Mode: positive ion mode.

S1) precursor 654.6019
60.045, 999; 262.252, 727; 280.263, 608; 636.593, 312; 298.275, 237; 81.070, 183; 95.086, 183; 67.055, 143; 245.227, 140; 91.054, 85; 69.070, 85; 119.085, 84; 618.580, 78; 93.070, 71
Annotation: Likely formula C40H79NO5 ([M+H]+, ion C40H80NO5+). Likely class: Sphingolipids. Retention 704 s.
Fragment ions: m/z 636.593 C40H78NO4+ (loss of H2O) | m/z 618.580 C40H76NO3+ (loss of 2 H2O) | m/z 298.275 C18H36NO2+ | m/z 280.263 C18H34NO+ | m/z 262.252 C18H32N+ | m/z 245.227 C18H29+ | m/z 119.085 C9H11+ | m/z 95.086 C7H11+ | m/z 93.070 C7H9+ | m/z 91.054 C7H7+ | m/z 81.070 C6H9+ | m/z 69.070 C5H9+ | m/z 67.055 C5H7+ | m/z 60.045 C2H6NO+

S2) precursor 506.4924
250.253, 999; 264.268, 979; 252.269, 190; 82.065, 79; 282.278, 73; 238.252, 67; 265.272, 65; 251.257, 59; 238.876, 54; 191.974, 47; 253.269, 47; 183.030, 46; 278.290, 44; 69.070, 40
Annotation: Cer 33:1;O2, C33H65NO3, [M+H-H2O]+; ceramide by its class-specific fragments. Retention 613 s.
Fragment ions: m/z 264.268 C18H34N+ | m/z 252.269 C17H34N+ | m/z 250.253 C17H32N+ | m/z 238.252 C16H32N+ | m/z 82.065 C5H8N+ | m/z 69.070 C5H9+

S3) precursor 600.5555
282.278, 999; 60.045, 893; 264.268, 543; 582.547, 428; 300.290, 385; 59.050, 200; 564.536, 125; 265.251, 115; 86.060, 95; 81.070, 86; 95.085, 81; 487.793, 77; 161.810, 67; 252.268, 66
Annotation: Likely formula C36H73NO5 ([M+H]+, ion C36H74NO5+). Likely class: Sphingolipids. Retention 585 s.
Fragment ions: m/z 582.547 C36H72NO4+ (loss of H2O) | m/z 564.536 C36H70NO3+ (loss of 2 H2O) | m/z 300.290 C18H38NO2+ | m/z 282.278 C18H36NO+ | m/z 265.251 C18H33O+ | m/z 264.268 C18H34N+ | m/z 252.268 C17H34N+ | m/z 95.085 C7H11+ | m/z 86.060 C4H8NO+ | m/z 81.070 C6H9+ | m/z 60.045 C2H6NO+ | m/z 59.050 C3H7O+

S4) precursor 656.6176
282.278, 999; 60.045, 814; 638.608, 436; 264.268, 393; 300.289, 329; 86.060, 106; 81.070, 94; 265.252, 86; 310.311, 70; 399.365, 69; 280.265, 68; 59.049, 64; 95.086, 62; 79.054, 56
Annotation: Likely formula C40H81NO5 ([M+H]+, ion C40H82NO5+). Likely class: Sphingolipids. Retention 702 s.
Fragment ions: m/z 638.608 C40H80NO4+ (loss of H2O) | m/z 310.311 C20H40NO+ | m/z 300.289 C18H38NO2+ | m/z 282.278 C18H36NO+ | m/z 265.252 C18H33O+ | m/z 264.268 C18H34N+ | m/z 95.086 C7H11+ | m/z 86.060 C4H8NO+ | m/z 81.070 C6H9+ | m/z 79.054 C6H7+ | m/z 60.045 C2H6NO+ | m/z 59.049 C3H7O+

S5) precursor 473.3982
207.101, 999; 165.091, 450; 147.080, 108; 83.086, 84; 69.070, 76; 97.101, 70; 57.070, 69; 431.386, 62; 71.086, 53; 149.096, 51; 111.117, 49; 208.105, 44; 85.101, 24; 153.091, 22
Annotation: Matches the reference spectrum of alpha-TOCHOPHERYL ACETATE. Formula C31H52O3, ion [M+H]+, structure CC(=O)Oc1c(C)c(C)c2c(c1C)CCC(C)(CCCC(C)CCCC(C)CCCC(C)C)O2. Chain isomers are possible. Belongs to Lipids and lipid-like molecules / Prenol lipids. Retention 618 s.
Fragment ions: m/z 207.101 C12H15O3+ | m/z 165.091 C10H13O2+ | m/z 153.091 C9H13O2+ | m/z 149.096 C10H13O+ | m/z 147.080 C10H11O+ | m/z 111.117 C8H15+ | m/z 97.101 C7H13+ | m/z 85.101 C6H13+ | m/z 83.086 C6H11+ | m/z 71.086 C5H11+ | m/z 69.070 C5H9+ | m/z 57.070 C4H9+

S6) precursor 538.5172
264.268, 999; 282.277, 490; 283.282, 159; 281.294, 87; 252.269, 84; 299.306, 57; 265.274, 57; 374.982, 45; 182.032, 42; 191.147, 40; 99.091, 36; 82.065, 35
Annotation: [M+H]+ of Cer 18:1;O2/16:0, C34H67NO3 (rule-based lipid annotation). Retention 631 s.
Fragment ions: m/z 264.268 C18H34N+ | m/z 252.269 C17H34N+

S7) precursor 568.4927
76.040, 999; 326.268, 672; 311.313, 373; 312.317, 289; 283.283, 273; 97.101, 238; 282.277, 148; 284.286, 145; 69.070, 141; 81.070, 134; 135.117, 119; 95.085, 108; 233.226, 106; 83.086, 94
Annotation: Likely formula C34H65NO5 ([M+H]+, ion C34H66NO5+). Likely class: Carboxylic acids and derivatives. Retention 612 s.
Fragment ions: m/z 326.268 C19H36NO3+ | m/z 233.226 C17H29+ | m/z 135.117 C10H15+ | m/z 97.101 C7H13+ | m/z 95.085 C7H11+ | m/z 83.086 C6H11+ | m/z 81.070 C6H9+ | m/z 76.040 C2H6NO2+ | m/z 69.070 C5H9+
Ranked candidates for C34H65NO5 [M+H]+: CC(C)CCCCCCCCCCCC(=O)OC(CCCCCCCCCCCC(C)C)CC(=O)NCC(=O)O, p=0.45 | CCCCCCCCCCCCCCC(CC(=O)NCC(=O)O)OC(=O)CCCCCCCCCCCC(C)C, p=0.04 | none of these, p=0.51

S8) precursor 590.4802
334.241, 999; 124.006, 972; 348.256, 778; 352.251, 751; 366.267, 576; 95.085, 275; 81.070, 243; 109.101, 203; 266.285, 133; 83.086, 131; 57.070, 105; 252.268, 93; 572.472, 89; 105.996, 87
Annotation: [M+H]+ of C33H67NO5S; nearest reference CCCCCCCCCCCCCCCC(O)C(CS(=O)(=O)O)NC(=O)CCCCCCCCCCCCCC, or a close isomer. Chain, branch and double-bond positions are not determined. Retention 704 s.
Fragment ions: m/z 572.472 C33H66NO4S+ (loss of H2O) | m/z 366.267 C18H40NO4S+ | m/z 352.251 C17H38NO4S+ | m/z 348.256 C18H38NO3S+ | m/z 334.241 C17H36NO3S+ | m/z 252.268 C17H34N+ | m/z 124.006 C2H6NO3S+ | m/z 109.101 C8H13+ | m/z 95.085 C7H11+ | m/z 81.070 C6H9+

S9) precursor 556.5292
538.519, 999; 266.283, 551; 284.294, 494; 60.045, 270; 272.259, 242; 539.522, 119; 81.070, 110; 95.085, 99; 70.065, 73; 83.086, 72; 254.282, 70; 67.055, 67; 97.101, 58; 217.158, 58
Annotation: Likely formula C34H69NO4 ([M+H]+, ion C34H70NO4+). Likely class: Sphingolipids. Retention 583 s.
Fragment ions: m/z 538.519 C34H68NO3+ (loss of H2O) | m/z 284.294 C18H38NO+ | m/z 272.259 C16H34NO2+ | m/z 266.283 C18H36N+ | m/z 217.158 C15H21O+ | m/z 97.101 C7H13+ | m/z 95.085 C7H11+ | m/z 83.086 C6H11+ | m/z 81.070 C6H9+ | m/z 70.065 C4H8N+ | m/z 67.055 C5H7+ | m/z 60.045 C2H6NO+

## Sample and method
Organism or sample type: Mus musculus
Instrument: Q Exactive
Method: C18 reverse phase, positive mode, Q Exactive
Extract: methanol-water (1:1)
Latitude and longitude as deposited: 42.06 N, 87.67 W
Sleep: ad libitum
Strain: C57BL/6N
Treatment: BBS (control)
Material: stool
Time: surgery
Dataset: ONR Primary - Stool
